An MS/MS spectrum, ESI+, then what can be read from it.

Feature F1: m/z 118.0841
# > 50 %
118.086 [C5H12NO2+ (precursor)]
# 4–15 %
59.074
# ≤ 4 %
58.064 [C3H8N+ (loss of C2H4O2)]	69.015	72.934	77.036	90.901	90.935	91.053	92.899	100.936
ID: The ion is C5H12NO2+. (p = 0.92). Eluted at 0.1 min.

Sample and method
Sample origin: Antarctic bacteria
Acquired on: Agilent QTOF
Preparation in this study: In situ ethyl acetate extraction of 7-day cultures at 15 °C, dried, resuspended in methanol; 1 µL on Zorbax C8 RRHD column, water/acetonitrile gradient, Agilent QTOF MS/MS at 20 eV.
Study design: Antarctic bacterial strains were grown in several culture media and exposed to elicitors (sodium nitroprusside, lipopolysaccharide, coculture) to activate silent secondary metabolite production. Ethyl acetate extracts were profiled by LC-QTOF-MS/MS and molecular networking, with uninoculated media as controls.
Treatment: untreated control
Medium: SCA
Dataset: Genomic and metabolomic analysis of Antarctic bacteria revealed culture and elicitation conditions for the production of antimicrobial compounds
Keywords: Metabolome, Antarctic, Bacteria
